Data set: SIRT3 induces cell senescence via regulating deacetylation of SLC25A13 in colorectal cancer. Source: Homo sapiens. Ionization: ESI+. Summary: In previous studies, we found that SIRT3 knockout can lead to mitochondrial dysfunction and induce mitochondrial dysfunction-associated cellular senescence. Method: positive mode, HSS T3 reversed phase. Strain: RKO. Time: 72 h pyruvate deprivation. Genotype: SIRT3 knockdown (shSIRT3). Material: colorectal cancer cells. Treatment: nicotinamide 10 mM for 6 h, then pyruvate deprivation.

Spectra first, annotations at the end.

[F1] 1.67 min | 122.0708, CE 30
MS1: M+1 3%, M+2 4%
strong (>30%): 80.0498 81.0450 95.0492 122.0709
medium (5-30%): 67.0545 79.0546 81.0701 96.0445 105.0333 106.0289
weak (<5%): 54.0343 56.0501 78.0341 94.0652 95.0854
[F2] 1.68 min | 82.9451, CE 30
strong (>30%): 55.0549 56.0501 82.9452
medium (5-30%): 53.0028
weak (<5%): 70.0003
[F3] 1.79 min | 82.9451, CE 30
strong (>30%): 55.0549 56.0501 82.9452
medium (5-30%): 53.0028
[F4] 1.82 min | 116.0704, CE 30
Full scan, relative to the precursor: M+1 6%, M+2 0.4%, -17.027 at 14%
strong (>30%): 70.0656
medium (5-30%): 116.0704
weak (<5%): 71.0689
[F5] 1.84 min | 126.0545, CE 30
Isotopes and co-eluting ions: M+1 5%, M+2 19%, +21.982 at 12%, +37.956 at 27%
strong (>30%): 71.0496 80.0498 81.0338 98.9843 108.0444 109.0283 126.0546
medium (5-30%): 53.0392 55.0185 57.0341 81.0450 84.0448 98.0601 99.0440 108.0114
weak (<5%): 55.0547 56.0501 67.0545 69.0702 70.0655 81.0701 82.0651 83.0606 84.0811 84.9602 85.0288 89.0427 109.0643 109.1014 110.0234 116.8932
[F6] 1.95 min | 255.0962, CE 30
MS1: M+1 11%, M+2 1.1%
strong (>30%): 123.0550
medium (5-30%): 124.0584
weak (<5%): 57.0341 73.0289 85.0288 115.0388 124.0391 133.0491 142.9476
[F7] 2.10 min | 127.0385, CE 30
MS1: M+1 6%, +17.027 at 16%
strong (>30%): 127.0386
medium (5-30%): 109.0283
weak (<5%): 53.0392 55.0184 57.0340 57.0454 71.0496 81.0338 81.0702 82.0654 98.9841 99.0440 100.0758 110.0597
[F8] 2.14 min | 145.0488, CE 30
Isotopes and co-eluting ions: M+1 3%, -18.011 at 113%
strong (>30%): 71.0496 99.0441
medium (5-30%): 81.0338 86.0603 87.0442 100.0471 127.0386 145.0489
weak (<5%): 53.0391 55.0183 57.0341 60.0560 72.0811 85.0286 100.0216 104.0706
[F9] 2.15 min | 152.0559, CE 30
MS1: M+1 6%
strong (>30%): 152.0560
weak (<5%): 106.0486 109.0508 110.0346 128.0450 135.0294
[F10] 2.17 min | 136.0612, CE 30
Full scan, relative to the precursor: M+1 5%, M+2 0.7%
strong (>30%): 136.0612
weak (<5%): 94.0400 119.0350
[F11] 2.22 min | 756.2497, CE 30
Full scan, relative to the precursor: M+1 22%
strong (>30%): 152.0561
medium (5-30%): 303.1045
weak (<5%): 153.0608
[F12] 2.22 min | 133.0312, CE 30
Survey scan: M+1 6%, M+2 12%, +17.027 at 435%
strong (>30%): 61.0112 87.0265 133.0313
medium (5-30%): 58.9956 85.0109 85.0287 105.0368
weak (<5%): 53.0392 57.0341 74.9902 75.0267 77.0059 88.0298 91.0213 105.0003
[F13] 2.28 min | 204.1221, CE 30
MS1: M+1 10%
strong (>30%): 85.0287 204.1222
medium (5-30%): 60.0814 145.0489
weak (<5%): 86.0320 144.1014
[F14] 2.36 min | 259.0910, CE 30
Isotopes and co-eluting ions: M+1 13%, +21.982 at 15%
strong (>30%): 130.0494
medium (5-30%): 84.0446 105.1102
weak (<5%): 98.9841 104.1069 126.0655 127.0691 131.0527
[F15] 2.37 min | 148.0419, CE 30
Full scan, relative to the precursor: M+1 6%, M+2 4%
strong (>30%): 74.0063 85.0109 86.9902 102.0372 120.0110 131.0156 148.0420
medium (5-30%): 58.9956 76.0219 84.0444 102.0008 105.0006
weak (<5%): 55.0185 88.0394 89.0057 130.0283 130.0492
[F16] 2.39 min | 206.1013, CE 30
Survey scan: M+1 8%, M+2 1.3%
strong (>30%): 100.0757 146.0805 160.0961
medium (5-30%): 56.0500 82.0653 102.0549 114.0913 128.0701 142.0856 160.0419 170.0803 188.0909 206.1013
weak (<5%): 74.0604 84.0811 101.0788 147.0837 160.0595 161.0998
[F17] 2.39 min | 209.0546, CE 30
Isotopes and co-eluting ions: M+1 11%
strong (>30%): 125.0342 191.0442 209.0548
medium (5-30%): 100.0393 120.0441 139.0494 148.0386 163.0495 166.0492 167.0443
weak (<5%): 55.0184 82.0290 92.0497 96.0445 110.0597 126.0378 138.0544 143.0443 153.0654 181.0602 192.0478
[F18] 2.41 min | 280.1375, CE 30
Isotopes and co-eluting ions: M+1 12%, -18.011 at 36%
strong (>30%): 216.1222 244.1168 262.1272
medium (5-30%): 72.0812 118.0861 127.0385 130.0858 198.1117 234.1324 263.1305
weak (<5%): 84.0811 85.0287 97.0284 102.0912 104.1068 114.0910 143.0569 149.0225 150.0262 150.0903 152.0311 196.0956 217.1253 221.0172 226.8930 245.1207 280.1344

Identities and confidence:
F1 (122.0708): Ion formula C6H8N3+; adduct and structure open.
Chance of each structure for C6H9N3O [M+H-H2O]+: 30% 4-Amino-5-hydroxymethyl-2-methylpyrimidine, Cc1ncc(CO)c(=N)[nH]1; 70% none of these
Peak assignments: m/z 122.0709 C6H8N3+ precursor; m/z 81.0450 C4H5N2+ loss of C2H3N; m/z 80.0498 C5H6N+ loss of CH2N2; m/z 78.0341 C5H4N+ loss of CH4N2; m/z 67.0545 C5H7+ loss of CHN3; m/z 54.0343 C3H4N+ loss of C3H4N2
F2 (82.9451): Not annotated.
F3 (82.9451): No confident match or formula.
F4 (116.0704): C5H9NO2, seen as [M+H]+; assigned to Proline, O=C(O)C1CCCN1. Class: Carboxylic acids and derivatives.
Chance of each structure for C5H9NO2 [M+H]+: 92% Proline, O=C(O)C1CCCN1; 8% none of these
Peak assignments: m/z 116.0704 C5H10NO2+ precursor; m/z 70.0656 C4H8N+ pyrrolinium (proline/pyrrolidine immonium)
F5 (126.0545): Ion formula C6H8NO2+; adduct and structure open.
Peak assignments: m/z 126.0546 C6H8NO2+ precursor; m/z 110.0234 C5H4NO2+ loss of CH4; m/z 109.0283 C6H5O2+ loss of NH3; m/z 108.0444 C6H6NO+ loss of H2O; m/z 99.0440 C5H7O2+ loss of HCN; m/z 98.0601 C5H8NO+ loss of CO; m/z 84.0448 C4H6NO+ loss of C2H2O; m/z 81.0338 C5H5O+ loss of CH3NO; m/z 80.0498 C5H6N+ loss of CH2O2; m/z 71.0496 C4H7O+ loss of C2HNO; m/z 57.0341 C3H5O+ loss of C3H3NO; m/z 55.0547 C4H7+ loss of C2HNO2; m/z 55.0185 C3H3O+ loss of C3H5NO; m/z 53.0392 C4H5+ loss of C2H3NO2
F6 (255.0962): Putatively Nicotinamide riboside (C11H15N2O5, [M]+): C(N)(=O)c1ccc[n+](C2OC(CO)C(O)C2O)c1. Class: Organic oxygen compounds > Organooxygen compounds.
Peak assignments: m/z 133.0491 C5H9O4+ from *C1OC(CO)C(O)C1O; m/z 123.0550 C6H7N2O+; m/z 115.0388 C5H7O3+; m/z 85.0288 C4H5O2+; m/z 73.0289 C3H5O2+; m/z 57.0341 C3H5O+
F7 (127.0385): Ion formula C6H7O3+; adduct and structure open.
Peak assignments: m/z 127.0386 C6H7O3+ precursor; m/z 109.0283 C6H5O2+ loss of H2O; m/z 99.0440 C5H7O2+ loss of CO; m/z 81.0338 C5H5O+ loss of CH2O2; m/z 71.0496 C4H7O+ loss of C2O2; m/z 57.0340 C3H5O+ loss of C3H2O2; m/z 55.0184 C3H3O+ loss of C3H4O2; m/z 53.0392 C4H5+ loss of C2H2O3
F8 (145.0488): Ion formula C6H9O4+; adduct and structure open. May be an in-source fragment.
Peak assignments: m/z 145.0489 C6H9O4+ precursor; m/z 127.0386 C6H7O3+ loss of H2O; m/z 99.0441 C5H7O2+ loss of CH2O2; m/z 87.0442 C4H7O2+ loss of C2H2O2; m/z 85.0286 C4H5O2+ loss of C2H4O2; m/z 81.0338 C5H5O+ loss of CH2O2 + H2O; m/z 71.0496 C4H7O+ loss of C2H2O3; m/z 57.0341 C3H5O+ loss of C3H4O3
F9 (152.0559): Ion formula C5H6N5O+; adduct and structure open.
Peak assignments: m/z 152.0560 C5H6N5O+ precursor; m/z 135.0294 C5H3N4O+ loss of NH3; m/z 110.0346 C4H4N3O+ loss of CH2N2; m/z 109.0508 C4H5N4+ loss of HNCO
F10 (136.0612): Ion formula C5H6N5+; adduct and structure open.
Peak assignments: m/z 136.0612 C5H6N5+ precursor; m/z 119.0350 C5H3N4+ loss of NH3; m/z 94.0400 C4H4N3+ loss of CH2N2
F11 (756.2497): Unknown.
F12 (133.0312): Ion C5H9O2S+, likely [M+H]+ of C5H8O2S; structure open. Class: Lactones.
Chance of each structure for C5H8O2S [M+H]+: 42% 3-methylsulfanyloxolan-2-one, CSC1CCOC1=O; 58% none of these
Peak assignments: m/z 133.0313 C5H9O2S+ precursor; m/z 105.0368 C4H9OS+ loss of CO; m/z 105.0003 C3H5O2S+ loss of C2H4; m/z 87.0265 C4H7S+ loss of CH2O2; m/z 85.0287 C4H5O2+ loss of CH4S; m/z 85.0109 C4H5S+ loss of CH4O2; m/z 61.0112 C2H5S+ loss of C3H4O2; m/z 58.9956 C2H3S+ loss of C3H6O2; m/z 57.0341 C3H5O+ loss of C2H4OS
F13 (204.1221): Ion formula C9H18NO4+; adduct and structure open. Class: Carboxylic acids and derivatives.
Peak assignments: m/z 204.1222 C9H18NO4+ precursor; m/z 145.0489 C6H9O4+ loss of C3H9N; m/z 85.0287 C4H5O2+; m/z 60.0814 C3H10N+
F14 (259.0910): Ion formula C10H15N2O6+; adduct and structure open. Class: Carboxylic acids and derivatives.
Peak assignments: m/z 130.0494 C5H8NO3+; m/z 84.0446 C4H6NO+
F15 (148.0419): Ion formula C5H10NO2S+; adduct and structure open. Class: Carboxylic acids and derivatives.
Peak assignments: m/z 148.0420 C5H10NO2S+ precursor; m/z 131.0156 C5H7O2S+ loss of NH3; m/z 120.0110 C3H6NO2S+ loss of C2H4; m/z 105.0006 C3H5O2S+ loss of C2H5N; m/z 102.0372 C4H8NS+ loss of CH2O2; m/z 102.0008 C3H4NOS+ loss of C2H6O; m/z 86.9902 C3H3OS+ loss of C2H7NO; m/z 85.0109 C4H5S+ loss of CH5NO2; m/z 84.0444 C4H6NO+ loss of CH4OS; m/z 76.0219 C2H6NS+ loss of C3H4O2; m/z 74.0063 C2H4NS+ loss of C3H6O2; m/z 58.9956 C2H3S+ loss of C3H7NO2
F16 (206.1013): Ion C8H16NO5+, likely [M+H]+ of C8H15NO5; structure open. Class: Carboxylic acids and derivatives.
Chance of each structure for C8H15NO5 [M+H]+: 7% COC(=O)C(C)NC(C(=O)O)C(C)O (in silico); 3% CC(CC(=O)O)NC(C(=O)O)C(C)O (in silico); 90% none of these
Peak assignments: m/z 206.1013 C8H16NO5+ precursor; m/z 188.0909 C8H14NO4+ loss of H2O; m/z 170.0803 C8H12NO3+ loss of 2 H2O; m/z 160.0961 C7H14NO3+ loss of CH2O2; m/z 146.0805 C6H12NO3+ loss of C2H4O2; m/z 142.0856 C7H12NO2+ loss of CH2O2 + H2O; m/z 128.0701 C6H10NO2+ loss of C2H6O3; m/z 114.0913 C6H12NO+ loss of C2H4O4; m/z 102.0549 C4H8NO2+; m/z 100.0757 C5H10NO+; m/z 82.0653 C5H8N+; m/z 56.0500 C3H6N+
F17 (209.0546): Ion formula C9H9N2O4+; adduct and structure open.
Peak assignments: m/z 209.0548 C9H9N2O4+ precursor; m/z 191.0442 C9H7N2O3+ loss of H2O; m/z 167.0443 C7H7N2O3+ loss of C2H2O; m/z 166.0492 C8H8NO3+ loss of HNCO; m/z 163.0495 C8H7N2O2+ loss of CH2O2; m/z 148.0386 C8H6NO2+ loss of CH3NO2; m/z 139.0494 C6H7N2O2+ loss of C3H2O2; m/z 125.0342 C5H5N2O2+ loss of C4H4O2; m/z 120.0441 C7H6NO+ loss of C2H3NO3; m/z 100.0393 C4H6NO2+
F18 (280.1375): Ion C11H22NO7+, likely [M+H]+ of C11H21NO7; structure open. Class: Carboxylic acids and derivatives.
Chance of each structure for C11H21NO7 [M+H]+: 16% N-(1-Deoxy-1-fructosyl)valine, CC(C)C(NCC1(O)OC(CO)C(O)C1O)C(=O)O; 8% CC(C)C(NCC(=O)C(O)C(O)C(O)CO)C(=O)O; 7% N-(1-deoxy-fructopyranos-1-yl)-valine betaine, CC(C)C(NCC1(O)OCC(O)C(O)C1O)C(=O)O; 69% none of these
Peak assignments: m/z 262.1272 C11H20NO6+ loss of H2O; m/z 244.1168 C11H18NO5+ loss of 2 H2O; m/z 234.1324 C10H20NO5+ loss of CH2O2; m/z 216.1222 C10H18NO4+ loss of CH2O2 + H2O; m/z 198.1117 C10H16NO3+ loss of CH6O4; m/z 149.0225 C8H5O3+; m/z 130.0858 C6H12NO2+; m/z 127.0385 C6H7O3+; m/z 118.0861 C5H12NO2+; m/z 84.0811 C5H10N+; m/z 72.0812 C4H10N+
